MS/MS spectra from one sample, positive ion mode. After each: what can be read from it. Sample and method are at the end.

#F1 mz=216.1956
pic 163.148 intensité 100 "C12H19+ (loss of 2 H2O + NH3)"
pic 83.085 intensité 55 "C6H11+ (loss of C6H15NO2)"
pic 181.158 intensité 55 "C12H21O+ (loss of H2O + NH3)"
pic 97.101 intensité 42 "C7H13+ (loss of C5H13NO2)"
pic 81.070 intensité 33 "C6H9+ (loss of C6H17NO2)"
pic 107.085 intensité 27 "C8H11+ (loss of C4H15NO2)"
pic 198.185 intensité 26 "C12H24NO+ (loss of H2O)"
pic 69.070 intensité 25 "C5H9+ (loss of C7H17NO2)"
pic 121.101 intensité 24 "C9H13+ (loss of C3H13NO2)"
pic 95.085 intensité 20 "C7H11+ (loss of C5H15NO2)"
pic 111.080 intensité 17 "C7H11O+ (loss of C5H15NO)"
pic 125.096 intensité 17
pic 97.065 intensité 16 "C6H9O+ (loss of C6H17NO)"
pic 55.054 intensité 15 "C4H7+ (loss of C8H19NO2)"
pic 216.196 intensité 15 "C12H26NO2+ precursor"
pic 57.070 intensité 14 "C4H9+ (loss of C8H17NO2)"
pic 93.070 intensité 13 "C7H9+ (loss of C5H17NO2)"
pic 109.101 intensité 11 "C8H13+ (loss of C4H13NO2)"
pic 135.117 intensité 9 "C10H15+ (loss of C2H11NO2)"
pic 123.117 intensité 9 "C9H15+ (loss of C3H11NO2)"
pic 71.085 intensité 8 "C5H11+ (loss of C7H15NO2)"
pic 67.054 intensité 8 "C5H7+ (loss of C7H19NO2)"
pic 139.112 intensité 8 "C9H15O+ (loss of C3H11NO)"
pic 100.076 intensité 8 "C5H10NO+ (loss of C7H16O)"
pic 85.065 intensité 7 "C5H9O+ (loss of C7H17NO)"
pic 114.091 intensité 7 "C6H12NO+ (loss of C6H14O)"
pic 71.049 intensité 6 "C4H7O+ (loss of C8H19NO)"
pic 164.151 intensité 6
pic 199.169 intensité 6 "C12H23O2+ (loss of NH3)"
pic 85.101 intensité 5 "C6H13+ (loss of C6H13NO2)"
pic 115.075 intensité 5 "C6H11O2+ (loss of C6H15N)"
pic 139.148 intensité 5 "C10H19+ (loss of C2H7NO2)"
pic 128.107 intensité 4 "C7H14NO+ (loss of C5H12O)"
pic 86.060 intensité 4 "C4H8NO+ (loss of C8H18O)"
pic 129.091 intensité 4 "C7H13O2+ (loss of C5H13N)"
pic 83.049 intensité 4
Annotation: Composition C12H26NO2+; not identified further. Observed at 4.2 min.

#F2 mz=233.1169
pic 233.117 intensité 100 "C14H17O3+ precursor"
pic 81.070 intensité 31 "C6H9+ (loss of C8H8O3)"
pic 177.054 intensité 27 "C10H9O3+ (loss of C4H8)"
pic 153.054 intensité 21 "C8H9O3+ (loss of C6H8)"
pic 137.060 intensité 17 "C8H9O2+ (loss of C6H8O)"
pic 215.106 intensité 17 "C14H15O2+ (loss of H2O)"
pic 205.122 intensité 14 "C13H17O2+ (loss of CO)"
pic 163.075 intensité 9 "C10H11O2+ (loss of C4H6O)"
pic 189.091 intensité 7 "C12H13O2+ (loss of C2H4O)"
pic 93.070 intensité 7 "C7H9+ (loss of C7H8O3)"
pic 191.070 intensité 6 "C11H11O3+ (loss of C3H6)"
pic 191.106 intensité 5 "C12H15O2+ (loss of C2H2O)"
pic 187.111 intensité 4 "C13H15O+ (loss of CH2O2)"
pic 165.054 intensité 3 "C9H9O3+ (loss of C5H8)"
pic 95.049 intensité 3 "C6H7O+ (loss of C8H10O2)"
pic 69.070 intensité 3 "C5H9+ (loss of C9H8O3)"
pic 177.089 intensité 3
pic 205.086 intensité 3 "C12H13O3+ (loss of C2H4)"
pic 125.059 intensité 2 "C7H9O2+ (loss of C7H8O)"
pic 151.039 intensité 2 "C8H7O3+ (loss of C6H10)"
pic 139.039 intensité 2 "C7H7O3+ (loss of C7H10)"
pic 178.059 intensité 2
pic 187.075 intensité 2 "C12H11O2+ (loss of C2H6O)"
pic 69.033 intensité 2 "C4H5O+ (loss of C10H12O2)"
pic 200.083 intensité 2
pic 216.110 intensité 2
pic 151.075 intensité 2 "C9H11O2+ (loss of C5H6O)"
pic 163.039 intensité 1 "C9H7O3+ (loss of C5H10)"
pic 175.075 intensité 1 "C11H11O2+ (loss of C3H6O)"
pic 159.116 intensité 1 "C12H15+ (loss of C2H2O3)"
pic 95.085 intensité 1 "C7H11+ (loss of C7H6O3)"
pic 169.101 intensité 1 "C13H13+ (loss of CH2O2 + H2O)"
pic 197.096 intensité 1 "C14H13O+ (loss of 2 H2O)"
pic 206.125 intensité 1
pic 55.018 intensité 1
pic 159.080 intensité 1
Annotation: Composition C14H17O3+; not identified further. Observed at 4.2 min.

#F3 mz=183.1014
pic 183.101 intensité 100 "C10H15O3+ precursor"
pic 123.044 intensité 14 "C7H7O2+ (loss of C3H8O)"
pic 111.044 intensité 12 "C6H7O2+ (loss of C4H8O)"
pic 165.091 intensité 12 "C10H13O2+ (loss of H2O)"
pic 72.081 intensité 9
pic 100.076 intensité 8
pic 125.060 intensité 8 "C7H9O2+ (loss of C3H6O)"
pic 139.075 intensité 8 "C8H11O2+ (loss of C2H4O)"
pic 113.964 intensité 5
pic 167.070 intensité 5 "C9H11O3+ (loss of CH4)"
pic 123.080 intensité 5 "C8H11O+ (loss of C2H4O2)"
pic 55.054 intensité 5 "C4H7+ (loss of C6H8O3)"
pic 95.085 intensité 4 "C7H11+ (loss of C3H4O3)"
pic 119.085 intensité 4 "C9H11+ (loss of CH2O2 + H2O)"
pic 83.049 intensité 4 "C5H7O+ (loss of C5H8O2)"
pic 137.096 intensité 3 "C9H13O+ (loss of CH2O2)"
pic 95.049 intensité 3 "C6H7O+ (loss of C4H8O2)"
pic 93.070 intensité 3 "C7H9+ (loss of C3H6O3)"
pic 57.070 intensité 3 "C4H9+ (loss of C6H6O3)"
pic 67.054 intensité 3 "C5H7+ (loss of C5H8O3)"
pic 131.974 intensité 3
pic 147.080 intensité 2 "C10H11O+ (loss of 2 H2O)"
pic 97.065 intensité 2 "C6H9O+ (loss of C4H6O2)"
pic 109.101 intensité 2 "C8H13+ (loss of C2H2O3)"
pic 81.070 intensité 2 "C6H9+ (loss of C4H6O3)"
pic 166.084 intensité 2
pic 93.033 intensité 2 "C6H5O+ (loss of C4H10O2)"
pic 159.969 intensité 2
pic 141.054 intensité 2 "C7H9O3+ (loss of C3H6)"
pic 142.086 intensité 1
pic 142.049 intensité 1
pic 121.065 intensité 1 "C8H9O+ (loss of C2H6O2)"
pic 141.958 intensité 1
pic 105.070 intensité 1 "C8H9+ (loss of C2H6O3)"
pic 91.054 intensité 1 "C7H7+ (loss of C3H8O3)"
pic 157.086 intensité 1 "C8H13O3+ (loss of C2H2)"
Annotation: Composition C10H15O3+; not identified further. Observed at 4.1 min.

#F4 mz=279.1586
pic 141.054 intensité 100 "C7H9O3+ (loss of C9H14O)"
pic 209.081 intensité 66 "C11H13O4+ (loss of C5H10)"
pic 243.101 intensité 60
pic 261.112 intensité 51
pic 121.101 intensité 51 "C9H13+ (loss of C7H10O4)"
pic 193.049 intensité 44 "C10H9O4+ (loss of C6H14)"
pic 125.023 intensité 43 "C6H5O3+ (loss of C10H18O)"
pic 217.122 intensité 40 "C14H17O2+ (loss of C2H6O2)"
pic 165.054 intensité 39 "C9H9O3+ (loss of C7H14O)"
pic 175.075 intensité 37 "C11H11O2+ (loss of C5H12O2)"
pic 181.049 intensité 36 "C9H9O4+ (loss of C7H14)"
pic 279.158 intensité 33 "C16H23O4+ precursor"
pic 215.107 intensité 23 "C14H15O2+ (loss of C2H8O2)"
pic 93.070 intensité 23 "C7H9+ (loss of C9H14O4)"
pic 95.085 intensité 23 "C7H11+ (loss of C9H12O4)"
pic 225.091 intensité 23
pic 137.060 intensité 20 "C8H9O2+ (loss of C8H14O2)"
pic 67.054 intensité 19 "C5H7+"
pic 163.075 intensité 18 "C10H11O2+ (loss of C6H12O2)"
pic 69.070 intensité 17 "C5H9+"
pic 81.070 intensité 17 "C6H9+ (loss of C10H14O4)"
pic 109.101 intensité 16 "C8H13+ (loss of C8H10O4)"
pic 153.054 intensité 16 "C8H9O3+ (loss of C8H14O)"
pic 191.070 intensité 16 "C11H11O3+ (loss of C5H12O)"
pic 261.148 intensité 13 "C16H21O3+ (loss of H2O)"
pic 215.142 intensité 12 "C15H19O+ (loss of CH2O2 + H2O)"
pic 189.091 intensité 11 "C12H13O2+ (loss of C4H10O2)"
pic 179.033 intensité 10 "C9H7O4+ (loss of C7H16)"
pic 205.049 intensité 10
pic 169.049 intensité 9 "C8H9O4+ (loss of C8H14)"
pic 69.033 intensité 9 "C4H5O+"
pic 219.065 intensité 8
pic 205.086 intensité 8 "C12H13O3+ (loss of C4H10O)"
pic 177.054 intensité 7 "C10H9O3+ (loss of C6H14O)"
pic 111.044 intensité 7 "C6H7O2+ (loss of C10H16O2)"
pic 83.013 intensité 7 "C4H3O2+ (loss of C12H20O2)"
Annotation: Composition C16H23O4+; not identified further. Observed at 4.2 min.

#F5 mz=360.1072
pic 177.054 intensité 100 "C10H9O3+ (loss of C8H9NO4)"
pic 145.028 intensité 30 "C9H5O2+"
pic 166.050 intensité 18 "C8H8NO3+ (loss of C10H10O4)"
pic 177.087 intensité 11
pic 69.033 intensité 9 "C4H5O+"
pic 178.058 intensité 6
pic 163.073 intensité 4
pic 207.099 intensité 4
pic 117.033 intensité 2
pic 186.055 intensité 2
pic 87.044 intensité 2
pic 149.060 intensité 2
pic 146.032 intensité 2
pic 81.070 intensité 1
pic 155.070 intensité 1
pic 188.070 intensité 1
pic 85.028 intensité 1
pic 201.103 intensité 1
pic 95.085 intensité 1
pic 159.092 intensité 1
Annotation: C18H18NO7+; most likely C18H17NO7 as [M+H]+. No structure assigned. Observed at 4.1 min.

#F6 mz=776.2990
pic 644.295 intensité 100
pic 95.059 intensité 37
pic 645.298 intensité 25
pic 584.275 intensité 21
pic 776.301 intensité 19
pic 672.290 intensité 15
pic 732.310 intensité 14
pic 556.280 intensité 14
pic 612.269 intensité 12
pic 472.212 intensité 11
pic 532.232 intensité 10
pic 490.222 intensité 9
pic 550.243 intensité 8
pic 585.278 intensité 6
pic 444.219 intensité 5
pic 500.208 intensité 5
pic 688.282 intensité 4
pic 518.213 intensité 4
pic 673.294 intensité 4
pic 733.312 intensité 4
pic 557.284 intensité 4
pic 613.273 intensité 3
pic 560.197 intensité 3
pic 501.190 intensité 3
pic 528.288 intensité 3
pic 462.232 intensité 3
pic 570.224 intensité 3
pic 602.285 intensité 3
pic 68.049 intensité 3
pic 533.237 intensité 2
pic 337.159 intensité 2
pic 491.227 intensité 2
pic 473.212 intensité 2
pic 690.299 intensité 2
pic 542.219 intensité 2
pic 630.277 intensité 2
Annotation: No confident match or formula. Observed at 4.0 min.

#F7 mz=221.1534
pic 175.112 intensité 100 "C12H15O+ (loss of C2H6O)"
pic 161.132 intensité 98 "C12H17+ (loss of C2H4O2)"
pic 147.117 intensité 78 "C11H15+ (loss of C3H6O2)"
pic 221.153 intensité 65 "C14H21O2+ precursor"
pic 133.101 intensité 46 "C10H13+ (loss of C4H8O2)"
pic 119.085 intensité 45 "C9H11+ (loss of C5H10O2)"
pic 121.065 intensité 40 "C8H9O+ (loss of C6H12O)"
pic 137.060 intensité 38 "C8H9O2+ (loss of C6H12)"
pic 123.117 intensité 34 "C9H15+ (loss of C5H6O2)"
pic 203.179 intensité 33
pic 105.070 intensité 31 "C8H9+ (loss of C6H12O2)"
pic 107.085 intensité 31 "C8H11+ (loss of C6H10O2)"
pic 203.143 intensité 30 "C14H19O+ (loss of H2O)"
pic 109.101 intensité 22 "C8H13+ (loss of C6H8O2)"
pic 203.106 intensité 21
pic 95.085 intensité 20 "C7H11+ (loss of C7H10O2)"
pic 81.070 intensité 20 "C6H9+ (loss of C8H12O2)"
pic 175.075 intensité 20
pic 159.117 intensité 20 "C12H15+ (loss of C2H6O2)"
pic 193.122 intensité 19 "C12H17O2+ (loss of C2H4)"
pic 175.147 intensité 19 "C13H19+ (loss of CH2O2)"
pic 121.101 intensité 17 "C9H13+ (loss of C5H8O2)"
pic 185.132 intensité 17 "C14H17+ (loss of 2 H2O)"
pic 151.040 intensité 17
pic 93.070 intensité 16 "C7H9+ (loss of C7H12O2)"
pic 203.070 intensité 16
pic 91.054 intensité 14 "C7H7+ (loss of C7H14O2)"
pic 161.096 intensité 14 "C11H13O+ (loss of C3H8O)"
pic 147.080 intensité 13 "C10H11O+ (loss of C4H10O)"
pic 157.101 intensité 13 "C12H13+ (loss of C2H8O2)"
pic 135.080 intensité 13 "C9H11O+ (loss of C5H10O)"
pic 69.033 intensité 11 "C4H5O+ (loss of C10H16O)"
pic 119.049 intensité 10 "C8H7O+ (loss of C6H14O)"
pic 178.122 intensité 10
pic 83.049 intensité 10 "C5H7O+ (loss of C9H14O)"
pic 123.080 intensité 10 "C8H11O+ (loss of C6H10O)"
Annotation: Composition C14H21O2+; not identified further. Observed at 4.1 min.

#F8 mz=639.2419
pic 639.242 intensité 100 "C34H39O12+ precursor"
pic 259.096 intensité 88 "C15H15O4+"
pic 551.227 intensité 74 "C31H35O9+ (loss of C3H4O3)"
pic 509.217 intensité 74 "C29H33O8+ (loss of C5H6O4)"
pic 537.211 intensité 64 "C30H33O9+ (loss of C4H6O3)"
pic 597.232 intensité 61 "C32H37O11+ (loss of C2H2O)"
pic 491.207 intensité 58 "C29H31O7+ (loss of C5H8O5)"
pic 579.222 intensité 55 "C32H35O10+ (loss of C2H4O2)"
pic 519.201 intensité 47 "C30H31O8+ (loss of C4H8O4)"
pic 477.192 intensité 44 "C28H29O7+ (loss of C6H10O5)"
pic 561.210 intensité 40 "C32H33O9+ (loss of C2H6O3)"
pic 463.211 intensité 37 "C28H31O6+ (loss of C6H8O6)"
pic 449.200 intensité 34
pic 495.200 intensité 29 "C28H31O8+ (loss of C6H8O4)"
pic 473.196 intensité 22 "C29H29O6+ (loss of C5H10O6)"
pic 459.181 intensité 21
pic 431.189 intensité 20
pic 467.206 intensité 16 "C27H31O7+ (loss of C7H8O5)"
pic 501.192 intensité 15
pic 555.221 intensité 15 "C30H35O10+ (loss of C4H4O2)"
pic 81.070 intensité 14 "C6H9+"
pic 510.220 intensité 14
pic 533.219 intensité 14
pic 481.221 intensité 13
pic 445.201 intensité 13
pic 279.122 intensité 13
pic 552.229 intensité 13
pic 198.112 intensité 12
pic 598.236 intensité 12
pic 413.174 intensité 12
pic 448.186 intensité 12 "C27H28O6+•"
pic 538.215 intensité 12
pic 421.203 intensité 11
pic 492.211 intensité 11
pic 217.085 intensité 9 "C13H13O3+"
pic 261.111 intensité 9 "C15H17O4+"
Annotation: C34H38O12, [M+H]+: CC(=O)OC1(C)C(=O)C2=COC3(C=C2C(=C2C(=O)C(C)(OC(C)=O)C(=O)C4=COC5(CCCC(C)O5)CC42)C1=O)CCCC(C)O3 or an isomer (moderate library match). Observed at 4.3 min.

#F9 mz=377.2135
pic 177.088 intensité 100 "C7H9N6+"
pic 207.099 intensité 93 "C8H11N6O+ (loss of C6H18O5)"
pic 163.072 intensité 44 "C6H7N6+"
pic 289.070 intensité 25
pic 283.151 intensité 22 "C11H19N6O3+ (loss of C3H10O3)"
pic 269.135 intensité 16
pic 239.125 intensité 13
pic 69.033 intensité 12
pic 253.141 intensité 5
pic 208.102 intensité 5
pic 178.092 intensité 4
pic 301.161 intensité 4 "C11H21N6O4+ (loss of C3H8O2)"
pic 317.102 intensité 3
pic 155.070 intensité 3
pic 85.028 intensité 2
pic 290.073 intensité 2
pic 299.091 intensité 2
pic 241.086 intensité 2
pic 87.044 intensité 2
pic 287.146 intensité 2 "C10H19N6O4+ (loss of C4H10O2)"
pic 345.094 intensité 2
pic 189.076 intensité 2
pic 284.153 intensité 2
pic 164.075 intensité 2
pic 359.111 intensité 2
pic 83.049 intensité 2
pic 245.044 intensité 2
pic 173.081 intensité 1
pic 270.137 intensité 1
pic 332.185 intensité 1
pic 225.109 intensité 1
pic 191.092 intensité 1
pic 315.179 intensité 1
pic 330.172 intensité 1
pic 337.159 intensité 1
pic 171.065 intensité 1
Annotation: Level 3: C14H28N6O6 | [M+H]+ | COCN(CO)c1nc(N(COC)COC)nc(N(COC)COC)n1 or isomer. Observed at 4.2 min.

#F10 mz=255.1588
pic 151.112 intensité 100 "C10H15O+ (loss of C4H8O3)"
pic 177.127 intensité 44 "C12H17O+ (loss of C2H6O3)"
pic 237.148 intensité 31 "C14H21O3+ (loss of H2O)"
pic 219.138 intensité 29 "C14H19O2+ (loss of 2 H2O)"
pic 155.106 intensité 15 "C9H15O2+ (loss of C5H8O2)"
pic 99.080 intensité 15 "C6H11O+ (loss of C8H12O3)"
pic 191.143 intensité 14 "C13H19O+ (loss of CH2O2 + H2O)"
pic 255.158 intensité 14 "C14H23O4+ precursor"
pic 71.085 intensité 12 "C5H11+ (loss of C9H12O4)"
pic 95.085 intensité 11 "C7H11+ (loss of C7H12O4)"
pic 195.138 intensité 7 "C12H19O2+ (loss of C2H4O2)"
pic 81.033 intensité 6 "C5H5O+ (loss of C9H18O3)"
pic 238.179 intensité 6
pic 139.075 intensité 6 "C8H11O2+ (loss of C6H12O2)"
pic 93.070 intensité 6 "C7H9+ (loss of C7H14O4)"
pic 109.101 intensité 6 "C8H13+ (loss of C6H10O4)"
pic 137.096 intensité 6 "C9H13O+ (loss of C5H10O3)"
pic 62.060 intensité 6
pic 152.115 intensité 5
pic 121.065 intensité 5 "C8H9O+ (loss of C6H14O3)"
pic 79.054 intensité 5 "C6H7+ (loss of C8H16O4)"
pic 95.049 intensité 4 "C6H7O+ (loss of C8H16O3)"
pic 97.065 intensité 4 "C6H9O+ (loss of C8H14O3)"
pic 119.085 intensité 4
pic 81.070 intensité 4
pic 67.054 intensité 4
pic 107.085 intensité 4
pic 159.117 intensité 3
pic 178.131 intensité 3
pic 69.070 intensité 3
pic 163.073 intensité 3
pic 135.117 intensité 3
pic 149.132 intensité 3
pic 105.033 intensité 3
pic 238.151 intensité 3
pic 220.141 intensité 2
Annotation: Composition C14H23O4+; not identified further. Observed at 4.1 min.

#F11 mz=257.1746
pic 197.153 intensité 100 "C12H21O2+ (loss of C2H4O2)"
pic 161.132 intensité 94 "C12H17+ (loss of C2H8O4)"
pic 239.164 intensité 82 "C14H23O3+ (loss of H2O)"
pic 95.085 intensité 54 "C7H11+ (loss of C7H14O4)"
pic 129.054 intensité 52 "C6H9O3+ (loss of C8H16O)"
pic 155.070 intensité 50 "C8H11O3+ (loss of C6H14O)"
pic 221.153 intensité 49 "C14H21O2+ (loss of 2 H2O)"
pic 81.070 intensité 37 "C6H9+ (loss of C8H16O4)"
pic 119.085 intensité 37 "C9H11+ (loss of C5H14O4)"
pic 179.143 intensité 35 "C12H19O+ (loss of C2H6O3)"
pic 85.065 intensité 32 "C5H9O+ (loss of C9H16O3)"
pic 55.054 intensité 30 "C4H7+"
pic 175.148 intensité 28 "C13H19+ (loss of CH6O4)"
pic 69.070 intensité 26 "C5H9+ (loss of C9H16O4)"
pic 111.044 intensité 26 "C6H7O2+ (loss of C8H18O2)"
pic 93.070 intensité 25 "C7H9+ (loss of C7H16O4)"
pic 97.101 intensité 25 "C7H13+ (loss of C7H12O4)"
pic 67.054 intensité 25 "C5H7+ (loss of C9H18O4)"
pic 203.143 intensité 23 "C14H19O+ (loss of 3 H2O)"
pic 133.101 intensité 22 "C10H13+ (loss of C4H12O4)"
pic 57.070 intensité 22 "C4H9+"
pic 71.049 intensité 21 "C4H7O+ (loss of C10H18O3)"
pic 121.101 intensité 21 "C9H13+ (loss of C5H12O4)"
pic 193.158 intensité 19 "C13H21O+ (loss of CH2O2 + H2O)"
pic 79.054 intensité 17 "C6H7+ (loss of C8H18O4)"
pic 97.065 intensité 17 "C6H9O+ (loss of C8H16O3)"
pic 91.054 intensité 17 "C7H7+ (loss of C7H18O4)"
pic 95.049 intensité 16 "C6H7O+ (loss of C8H18O3)"
pic 153.127 intensité 16 "C10H17O+ (loss of C4H8O3)"
pic 135.117 intensité 16 "C10H15+ (loss of C4H10O4)"
pic 105.070 intensité 16 "C8H9+ (loss of C6H16O4)"
pic 109.101 intensité 15 "C8H13+ (loss of C6H12O4)"
pic 69.033 intensité 15 "C4H5O+ (loss of C10H20O3)"
pic 137.096 intensité 14 "C9H13O+ (loss of C5H12O3)"
pic 107.085 intensité 14 "C8H11+ (loss of C6H14O4)"
pic 83.049 intensité 14 "C5H7O+ (loss of C9H18O3)"
Annotation: Composition C14H25O4+; not identified further. Observed at 4.1 min.

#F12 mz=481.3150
pic 303.195 intensité 100 "C19H27O3+ (loss of C8H18O4)"
pic 285.184 intensité 37
pic 304.198 intensité 12
pic 85.065 intensité 9 "C5H9O+"
pic 463.304 intensité 8 "C27H43O6+ (loss of H2O)"
pic 481.315 intensité 7 "C27H45O7+ precursor"
pic 113.059 intensité 7 "C6H9O2+"
pic 191.106 intensité 7 "C12H15O2+"
pic 185.132 intensité 6 "C14H17+"
pic 267.174 intensité 6
pic 171.116 intensité 5 "C13H15+"
pic 286.188 intensité 4
pic 225.163 intensité 4
pic 143.106 intensité 4
pic 184.124 intensité 3
pic 249.163 intensité 3
pic 133.101 intensité 3
pic 143.085 intensité 2
pic 67.054 intensité 2
pic 183.116 intensité 2
pic 95.085 intensité 2
pic 101.059 intensité 2
pic 107.085 intensité 2
pic 81.070 intensité 2
pic 145.101 intensité 2
pic 405.262 intensité 2
pic 315.231 intensité 2
pic 161.096 intensité 2
pic 445.294 intensité 2
pic 121.101 intensité 2
pic 173.096 intensité 2
pic 157.101 intensité 2
pic 109.101 intensité 1
pic 147.116 intensité 1
pic 169.101 intensité 1
pic 223.148 intensité 1
Annotation: C27H45O7+; most likely C27H44O7 as [M+H]+. No structure assigned. Observed at 4.0 min.

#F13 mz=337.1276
pic 233.080 intensité 100 "C13H13O4+ (loss of C4H8O3)"
pic 69.033 intensité 60 "C4H5O+"
pic 275.091 intensité 50 "C15H15O5+ (loss of C2H6O2)"
pic 231.065 intensité 26 "C13H11O4+ (loss of C4H10O3)"
pic 235.060 intensité 22 "C12H11O5+ (loss of C5H10O2)"
pic 301.106 intensité 21 "C17H17O5+ (loss of 2 H2O)"
pic 277.070 intensité 17 "C14H13O6+ (loss of C3H8O)"
pic 207.065 intensité 12 "C11H11O4+ (loss of C6H10O3)"
pic 257.081 intensité 11 "C15H13O4+ (loss of C2H8O3)"
pic 240.967 intensité 11
pic 205.049 intensité 9 "C11H9O4+ (loss of C6H12O3)"
pic 234.084 intensité 9
pic 287.055 intensité 9
pic 283.096 intensité 8 "C17H15O4+ (loss of 3 H2O)"
pic 259.060 intensité 7 "C14H11O5+ (loss of C3H10O2)"
pic 319.080 intensité 7
pic 273.112 intensité 7 "C16H17O4+ (loss of CH2O2 + H2O)"
pic 276.094 intensité 6
pic 293.058 intensité 5
pic 177.054 intensité 5 "C10H9O3+ (loss of C7H12O4)"
pic 203.070 intensité 5 "C12H11O3+ (loss of C5H10O4)"
pic 109.101 intensité 5 "C8H13+"
pic 293.102 intensité 5 "C15H17O6+ (loss of C2H4O)"
pic 175.075 intensité 4 "C11H11O2+ (loss of C6H10O5)"
pic 245.044 intensité 4
pic 255.102 intensité 4 "C16H15O3+ (loss of CH6O4)"
pic 121.101 intensité 4
pic 226.951 intensité 3
pic 215.069 intensité 3
pic 81.070 intensité 3
pic 161.059 intensité 3
pic 257.116 intensité 3
pic 95.085 intensité 3
pic 231.031 intensité 3
pic 319.118 intensité 3
pic 205.085 intensité 3
Annotation: C17H21O7+; most likely C17H20O7 as [M+H]+. No structure assigned. Observed at 4.0 min.

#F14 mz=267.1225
pic 249.112 intensité 100 "C14H17O4+ (loss of H2O)"
pic 221.117 intensité 59 "C13H17O3+ (loss of CH2O2)"
pic 137.060 intensité 56 "C8H9O2+ (loss of C6H10O3)"
pic 231.101 intensité 27 "C14H15O3+ (loss of 2 H2O)"
pic 127.039 intensité 23 "C6H7O3+ (loss of C8H12O2)"
pic 151.039 intensité 20 "C8H7O3+ (loss of C6H12O2)"
pic 203.106 intensité 17 "C13H15O2+ (loss of CH2O2 + H2O)"
pic 128.042 intensité 16
pic 204.110 intensité 14
pic 181.086 intensité 11 "C10H13O3+ (loss of C4H6O2)"
pic 181.049 intensité 11 "C9H9O4+ (loss of C5H10O)"
pic 111.080 intensité 9 "C7H11O+ (loss of C7H8O4)"
pic 250.116 intensité 8
pic 205.123 intensité 8
pic 139.039 intensité 8 "C7H7O3+ (loss of C7H12O2)"
pic 191.070 intensité 7 "C11H11O3+ (loss of C3H8O2)"
pic 165.054 intensité 7 "C9H9O3+ (loss of C5H10O2)"
pic 163.075 intensité 7 "C10H11O2+ (loss of C4H8O3)"
pic 83.049 intensité 7 "C5H7O+ (loss of C9H12O4)"
pic 193.049 intensité 6 "C10H9O4+ (loss of C4H10O)"
pic 207.065 intensité 5 "C11H11O4+ (loss of C3H8O)"
pic 140.042 intensité 5
pic 175.076 intensité 5 "C11H11O2+ (loss of C3H8O3)"
pic 136.062 intensité 5
pic 231.136 intensité 4
pic 222.121 intensité 4
pic 213.091 intensité 4 "C14H13O2+ (loss of 3 H2O)"
pic 81.070 intensité 4 "C6H9+ (loss of C8H10O5)"
pic 69.070 intensité 4 "C5H9+ (loss of C9H10O5)"
pic 57.070 intensité 4 "C4H9+"
pic 129.043 intensité 4
pic 207.117 intensité 4
pic 190.062 intensité 4
pic 109.101 intensité 4
pic 95.085 intensité 4
pic 95.049 intensité 3
Annotation: Composition C14H19O5+; not identified further. Observed at 4.1 min.

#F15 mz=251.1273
pic 251.127 intensité 100 "C14H19O4+ precursor"
pic 153.054 intensité 75 "C8H9O3+ (loss of C6H10O)"
pic 233.117 intensité 12 "C14H17O3+ (loss of H2O)"
pic 137.060 intensité 7 "C8H9O2+ (loss of C6H10O2)"
pic 191.070 intensité 7 "C11H11O3+ (loss of C3H8O)"
pic 95.049 intensité 7 "C6H7O+ (loss of C8H12O3)"
pic 139.039 intensité 7 "C7H7O3+ (loss of C7H12O)"
pic 177.054 intensité 5 "C10H9O3+ (loss of C4H10O)"
pic 120.081 intensité 5
pic 166.086 intensité 5
pic 69.070 intensité 4 "C5H9+ (loss of C9H10O4)"
pic 81.070 intensité 3 "C6H9+ (loss of C8H10O4)"
pic 154.058 intensité 3
pic 205.120 intensité 3
pic 233.081 intensité 3
pic 125.060 intensité 3
pic 215.106 intensité 3
pic 83.049 intensité 3
pic 145.101 intensité 2
pic 177.090 intensité 2
pic 67.054 intensité 2
pic 205.049 intensité 2
pic 163.075 intensité 2
pic 111.080 intensité 2
pic 93.070 intensité 2
pic 109.065 intensité 2
pic 165.054 intensité 2
pic 163.111 intensité 2
pic 187.111 intensité 2
pic 191.106 intensité 2
pic 205.085 intensité 2
pic 97.065 intensité 2
pic 95.085 intensité 2
pic 121.065 intensité 2
pic 85.065 intensité 2
pic 183.065 intensité 2
Annotation: Composition C14H19O4+; not identified further. Observed at 4.2 min.

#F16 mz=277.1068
pic 259.096 intensité 100 "C15H15O4+ (loss of H2O)"
pic 231.101 intensité 67 "C14H15O3+ (loss of CH2O2)"
pic 277.107 intensité 41 "C15H17O5+ precursor"
pic 203.106 intensité 33 "C13H15O2+ (loss of C2H2O3)"
pic 69.033 intensité 19 "C4H5O+"
pic 213.091 intensité 18 "C14H13O2+ (loss of CH2O2 + H2O)"
pic 233.117 intensité 17 "C14H17O3+ (loss of CO2)"
pic 205.049 intensité 16 "C11H9O4+ (loss of C4H8O)"
pic 189.054 intensité 12 "C11H9O3+ (loss of C4H8O2)"
pic 177.054 intensité 11 "C10H9O3+ (loss of C5H8O2)"
pic 215.106 intensité 10 "C14H15O2+ (loss of CH2O3)"
pic 137.060 intensité 9 "C8H9O2+ (loss of C7H8O3)"
pic 87.044 intensité 9 "C4H7O2+ (loss of C11H10O3)"
pic 189.091 intensité 9 "C12H13O2+ (loss of C3H4O3)"
pic 260.100 intensité 8
pic 161.059 intensité 8 "C10H9O2+ (loss of C5H8O3)"
pic 241.085 intensité 7 "C15H13O3+ (loss of 2 H2O)"
pic 203.070 intensité 7 "C12H11O3+ (loss of C3H6O2)"
pic 231.068 intensité 7
pic 175.075 intensité 6 "C11H11O2+ (loss of C4H6O3)"
pic 232.104 intensité 6
pic 179.034 intensité 6 "C9H7O4+ (loss of C6H10O)"
pic 95.049 intensité 5 "C6H7O+ (loss of C9H10O4)"
pic 190.062 intensité 5
pic 235.060 intensité 5 "C12H11O5+ (loss of C3H6)"
pic 181.049 intensité 4 "C9H9O4+ (loss of C6H8O)"
pic 217.085 intensité 4 "C13H13O3+ (loss of C2H4O2)"
pic 259.062 intensité 4
pic 219.065 intensité 4
pic 207.065 intensité 4
pic 191.070 intensité 4
pic 163.075 intensité 3
pic 233.082 intensité 3
pic 67.054 intensité 3
pic 185.096 intensité 3
pic 193.049 intensité 3
Annotation: Composition C15H17O5+; not identified further. Observed at 4.1 min.

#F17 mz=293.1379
pic 233.117 intensité 100 "C14H17O3+ (loss of C2H4O2)"
pic 153.054 intensité 93 "C8H9O3+ (loss of C8H12O2)"
pic 177.054 intensité 61 "C10H9O3+ (loss of C6H12O2)"
pic 251.127 intensité 24 "C14H19O4+ (loss of C2H2O)"
pic 81.070 intensité 24 "C6H9+"
pic 215.106 intensité 14 "C14H15O2+ (loss of C2H6O3)"
pic 205.122 intensité 12 "C13H17O2+ (loss of C3H4O3)"
pic 257.080 intensité 11
pic 137.060 intensité 10 "C8H9O2+ (loss of C8H12O3)"
pic 234.120 intensité 7
pic 275.127 intensité 7 "C16H19O4+ (loss of H2O)"
pic 191.070 intensité 7 "C11H11O3+ (loss of C5H10O2)"
pic 69.070 intensité 6 "C5H9+"
pic 219.065 intensité 5 "C12H11O4+ (loss of C4H10O)"
pic 121.028 intensité 5 "C7H5O2+ (loss of C9H16O3)"
pic 293.137 intensité 5 "C16H21O5+ precursor"
pic 93.070 intensité 5 "C7H9+"
pic 163.075 intensité 5 "C10H11O2+ (loss of C6H10O3)"
pic 165.054 intensité 5 "C9H9O3+ (loss of C7H12O2)"
pic 181.049 intensité 4 "C9H9O4+ (loss of C7H12O)"
pic 179.070 intensité 4 "C10H11O3+ (loss of C6H10O2)"
pic 154.058 intensité 4
pic 189.091 intensité 4
pic 178.058 intensité 3
pic 115.075 intensité 3
pic 207.065 intensité 3
pic 205.049 intensité 3
pic 249.075 intensité 3
pic 275.091 intensité 3
pic 187.111 intensité 3
pic 191.106 intensité 2
pic 113.096 intensité 2
pic 125.059 intensité 2
pic 71.049 intensité 2
pic 229.086 intensité 2
pic 205.086 intensité 2
Annotation: Composition C16H21O5+; not identified further. Observed at 4.2 min.

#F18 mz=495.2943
pic 137.060 intensité 100 "C8H9O2+"
pic 317.174 intensité 95 "C19H25O4+ (loss of C8H18O4)"
pic 477.284 intensité 74 "C27H41O7+ (loss of H2O)"
pic 85.065 intensité 60 "C5H9O+"
pic 394.201 intensité 54
pic 299.164 intensité 50
pic 113.060 intensité 46 "C6H9O2+"
pic 395.204 intensité 34 "C21H31O7+ (loss of C6H12O)"
pic 419.242 intensité 31 "C24H35O6+ (loss of C3H8O2)"
pic 281.153 intensité 28
pic 459.273 intensité 28 "C27H39O6+ (loss of 2 H2O)"
pic 163.075 intensité 25 "C10H11O2+"
pic 441.263 intensité 25 "C27H37O5+ (loss of 3 H2O)"
pic 311.200 intensité 24
pic 423.252 intensité 21 "C27H35O4+ (loss of H8O4)"
pic 95.049 intensité 20 "C6H7O+"
pic 495.291 intensité 16 "C27H43O8+ precursor"
pic 335.184 intensité 16 "C19H27O5+ (loss of C8H16O3)"
pic 67.054 intensité 16 "C5H7+"
pic 207.101 intensité 15 "C12H15O3+"
pic 283.095 intensité 15
pic 329.211 intensité 15 "C21H29O3+ (loss of C6H14O5)"
pic 478.287 intensité 14
pic 123.080 intensité 13 "C8H11O+"
pic 69.070 intensité 13 "C5H9+"
pic 337.163 intensité 13 "C18H25O6+ (loss of C9H18O2)"
pic 477.160 intensité 13
pic 109.065 intensité 13 "C7H9O+"
pic 271.169 intensité 12 "C18H23O2+"
pic 336.158 intensité 12 "C18H24O6+•"
pic 405.242 intensité 12 "C27H33O3+ (loss of H10O5)"
pic 115.075 intensité 11 "C6H11O2+"
pic 318.177 intensité 11
pic 239.143 intensité 10 "C17H19O+"
pic 287.165 intensité 10 "C18H23O3+"
pic 107.085 intensité 9 "C8H11+"
Annotation: Composition C27H43O8+; not identified further. Observed at 4.1 min.

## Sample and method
Organism: Alternaria
Mass spectrometer: Q Exactive
Method: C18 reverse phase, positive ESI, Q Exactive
Extract: ethyl acetate
Material: fungal culture extract
Time: 3 weeks
Data set: Chemical and Genetic Fungal Diversity
